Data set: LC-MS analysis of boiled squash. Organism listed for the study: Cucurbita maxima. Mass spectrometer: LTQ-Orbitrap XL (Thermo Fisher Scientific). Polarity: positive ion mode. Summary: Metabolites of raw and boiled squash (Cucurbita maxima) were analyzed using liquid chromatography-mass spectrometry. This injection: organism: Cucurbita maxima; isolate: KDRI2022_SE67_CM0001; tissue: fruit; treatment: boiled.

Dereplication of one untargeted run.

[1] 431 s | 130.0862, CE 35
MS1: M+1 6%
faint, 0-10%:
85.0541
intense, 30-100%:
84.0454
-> Ion formula C6H12NO2+; adduct and structure open. Confidence 0.93.
Peaks: 84.0454 C4H6NO+

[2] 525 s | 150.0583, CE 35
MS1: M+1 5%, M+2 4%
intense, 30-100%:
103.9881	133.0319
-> Ion formula C5H12NO2S+; adduct and structure open. Confidence 0.97.
Peaks: 133.0319 C5H9O2S+

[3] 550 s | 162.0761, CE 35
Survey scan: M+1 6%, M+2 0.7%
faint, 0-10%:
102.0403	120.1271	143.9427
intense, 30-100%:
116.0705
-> Ion formula C6H12NO4+; adduct and structure open. Confidence 0.99.
Chance of each structure for C6H11NO4 [M+H]+: CC(CC(N)C(=O)O)C(=O)O, p=25%; other, p=75%
Peaks: 116.0705 C5H10NO2+

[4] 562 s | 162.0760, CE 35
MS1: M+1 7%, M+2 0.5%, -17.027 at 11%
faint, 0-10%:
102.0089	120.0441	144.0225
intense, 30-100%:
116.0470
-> Ion formula C6H12NO4+; adduct and structure open. Confidence 0.91.

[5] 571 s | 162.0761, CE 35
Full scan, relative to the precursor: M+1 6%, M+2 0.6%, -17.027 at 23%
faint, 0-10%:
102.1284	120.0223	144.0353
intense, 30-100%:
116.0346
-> Ion formula C6H12NO4+; adduct and structure open. Confidence 0.97.
Peaks: 116.0346 C4H6NO3+

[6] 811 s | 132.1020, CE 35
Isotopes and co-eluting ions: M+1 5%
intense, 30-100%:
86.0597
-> Ion formula C6H14NO2+; adduct and structure open. Confidence 0.98.
Peaks: 86.0597 C4H8NO+

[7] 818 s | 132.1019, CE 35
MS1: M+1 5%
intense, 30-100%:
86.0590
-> Ion formula C6H14NO2+; adduct and structure open. Confidence 0.91.
Peaks: 86.0590 C4H8NO+

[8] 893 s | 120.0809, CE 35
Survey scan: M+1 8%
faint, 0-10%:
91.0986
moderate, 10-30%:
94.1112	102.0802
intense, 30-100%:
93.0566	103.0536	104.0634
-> Ion formula C8H10N+; adduct and structure open. May be an in-source fragment. Confidence 0.98.
Peaks: 103.0536 C8H7+

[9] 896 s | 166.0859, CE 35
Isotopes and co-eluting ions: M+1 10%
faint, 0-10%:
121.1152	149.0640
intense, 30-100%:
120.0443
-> Ion formula C9H12NO2+; adduct and structure open. Confidence 1.00.
Chance of each structure for C9H11NO2 [M+H]+: benzocaine, CCOC(=O)c1ccc(N)cc1, p=13%; CCOC(=O)Nc1ccccc1, p=4%; other, p=83%
Peaks: 120.0443 C7H6NO+

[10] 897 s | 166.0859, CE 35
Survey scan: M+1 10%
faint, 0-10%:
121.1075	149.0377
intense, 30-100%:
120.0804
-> Ion formula C9H12NO2+; adduct and structure open. Confidence 1.00.
Peaks: 120.0804 C8H10N+

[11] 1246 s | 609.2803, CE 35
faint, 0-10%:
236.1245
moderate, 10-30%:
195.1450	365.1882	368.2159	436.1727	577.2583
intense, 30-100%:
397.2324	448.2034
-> Best structure, with high confidence: Reserpine, COC(=O)C1C2CC3c4[nH]c5cc(OC)ccc5c4CCN3CC2CC(OC(=O)c2cc(OC)c(OC)c(OC)c2)C1OC (C33H40N2O9, [M+H]+). Class: Yohimbine alkaloids. Confidence 0.91.
Chance of each structure for C33H40N2O9 [M+H]+: Reserpine, COC(=O)C1C2CC3c4[nH]c5cc(OC)ccc5c4CCN3CC2CC(OC(=O)c2cc(OC)c(OC)c(OC)c2)C1OC, p=91%; other, p=9%
Peaks: 577.2583 C32H37N2O8+; 397.2324 C20H33N2O6+
